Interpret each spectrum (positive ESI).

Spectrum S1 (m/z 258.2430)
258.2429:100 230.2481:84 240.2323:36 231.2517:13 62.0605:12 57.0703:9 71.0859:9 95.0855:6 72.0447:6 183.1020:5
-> C15H32NO2+; most likely C15H31NO2 as [M+H]+. No structure assigned. tR 5.4 min.
Structure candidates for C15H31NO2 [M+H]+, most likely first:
  CCCCCCCCCCCCN(C=O)CCO (in silico) (20%)
  not listed (80%)
Annotated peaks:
  57.0703 C4H9+
  62.0605 C2H8NO+
  71.0859 C5H11+
  72.0447 C3H6NO+
  95.0855 C7H11+
  230.2481 C14H32NO+ loss of CO
  240.2323 C15H30NO+ loss of H2O
  258.2429 C15H32NO2+ precursor

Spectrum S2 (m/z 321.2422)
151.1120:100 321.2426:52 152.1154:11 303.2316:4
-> Ion formula C20H33O3+; adduct and structure open. tR 5.5 min.
Annotated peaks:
  151.1120 C10H15O+
  321.2426 C20H33O3+ precursor

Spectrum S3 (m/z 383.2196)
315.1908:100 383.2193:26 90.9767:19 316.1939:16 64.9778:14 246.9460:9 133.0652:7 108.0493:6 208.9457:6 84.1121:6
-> No annotation. tR 5.5 min.

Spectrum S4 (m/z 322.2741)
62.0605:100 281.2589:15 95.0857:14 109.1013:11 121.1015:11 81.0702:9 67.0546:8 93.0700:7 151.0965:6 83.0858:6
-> [M+H]+ of NAE 18:3, C20H35NO2 (rule-based lipid annotation). tR 5.6 min.
Annotated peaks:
  62.0605 C2H8NO+
  67.0546 C5H7+
  81.0702 C6H9+
  83.0858 C6H11+
  93.0700 C7H9+
  95.0857 C7H11+
  109.1013 C8H13+
  121.1015 C9H13+

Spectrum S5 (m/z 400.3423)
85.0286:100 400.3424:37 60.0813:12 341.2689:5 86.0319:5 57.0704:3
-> Ion formula C23H46NO4+; adduct and structure open. Likely class: Fatty Acyls. tR 5.6 min.
Annotated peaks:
  60.0813 C3H10N+
  85.0286 C4H5O2+
  341.2689 C20H37O4+ loss of C3H9N
  400.3424 C23H46NO4+ precursor

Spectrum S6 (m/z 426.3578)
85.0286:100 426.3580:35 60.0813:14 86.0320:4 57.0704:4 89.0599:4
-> Ion formula C25H48NO4+; adduct and structure open. Likely class: Fatty Acyls. tR 5.8 min.
Annotated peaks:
  57.0704 C4H9+
  60.0813 C3H10N+
  85.0286 C4H5O2+
  426.3580 C25H48NO4+ precursor

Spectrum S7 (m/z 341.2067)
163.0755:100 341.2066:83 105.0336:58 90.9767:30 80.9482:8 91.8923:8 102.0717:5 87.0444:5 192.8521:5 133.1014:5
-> No confident match or formula. tR 5.9 min.

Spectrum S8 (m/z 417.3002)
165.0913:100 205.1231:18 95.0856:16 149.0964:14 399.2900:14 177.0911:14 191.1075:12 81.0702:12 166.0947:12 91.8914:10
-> Ion formula C26H41O4+; adduct and structure open. tR 6.0 min.
Annotated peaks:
  81.0702 C6H9+
  95.0856 C7H11+
  149.0964 C10H13O+
  165.0913 C10H13O2+
  177.0911 C11H13O2+
  191.1075 C12H15O2+
  205.1231 C13H17O2+
  399.2900 C26H39O3+ loss of H2O

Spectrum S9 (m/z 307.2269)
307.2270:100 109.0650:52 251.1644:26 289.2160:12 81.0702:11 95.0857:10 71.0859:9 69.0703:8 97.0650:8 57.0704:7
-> Ion formula C19H31O3+; adduct and structure open. tR 6.1 min.
Annotated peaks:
  57.0704 C4H9+
  69.0703 C5H9+
  71.0859 C5H11+
  81.0702 C6H9+
  95.0857 C7H11+
  97.0650 C6H9O+
  109.0650 C7H9O+
  251.1644 C15H23O3+ loss of C4H8
  289.2160 C19H29O2+ loss of H2O
  307.2270 C19H31O3+ precursor

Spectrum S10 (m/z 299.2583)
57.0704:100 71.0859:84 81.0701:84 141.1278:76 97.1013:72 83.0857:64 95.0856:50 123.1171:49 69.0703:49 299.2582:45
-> Ion formula C18H35O3+; adduct and structure open. Likely class: Fatty Acyls. tR 6.1 min.
Annotated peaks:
  57.0704 C4H9+
  69.0703 C5H9+
  71.0859 C5H11+
  81.0701 C6H9+
  83.0857 C6H11+
  95.0856 C7H11+
  97.1013 C7H13+
  123.1171 C9H15+
  141.1278 C9H17O+
  299.2582 C18H35O3+ precursor

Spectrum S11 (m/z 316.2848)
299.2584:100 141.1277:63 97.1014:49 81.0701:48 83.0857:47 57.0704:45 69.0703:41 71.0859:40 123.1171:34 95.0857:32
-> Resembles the [M+NH4]+ spectrum of Neodihydroprotolichesterinic acid (CC1C(=O)OC(CCCCCCCCCC(C)(C)C)C1C(=O)O, m/z 344.2795); the precursor differs by -CO. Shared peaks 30, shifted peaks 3. So [M+NH4]+ of C18H34O3. Treat the relationship as a lead only. tR 6.1 min.
Annotated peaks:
  57.0704 C4H9+
  69.0703 C5H9+
  71.0859 C5H11+
  81.0701 C6H9+
  83.0857 C6H11+
  95.0857 C7H11+
  97.1014 C7H13+
  123.1171 C9H15+
  299.2584 C18H35O3+ loss of NH3

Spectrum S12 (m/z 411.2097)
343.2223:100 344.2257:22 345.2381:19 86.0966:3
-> No confident match or formula. tR 6.2 min.

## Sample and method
Source: Homo sapiens
Acquired on: Q Exactive
Study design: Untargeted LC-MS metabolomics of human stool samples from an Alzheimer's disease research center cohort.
This injection: material: stool
Project: U19 Stanford ADRC Samples
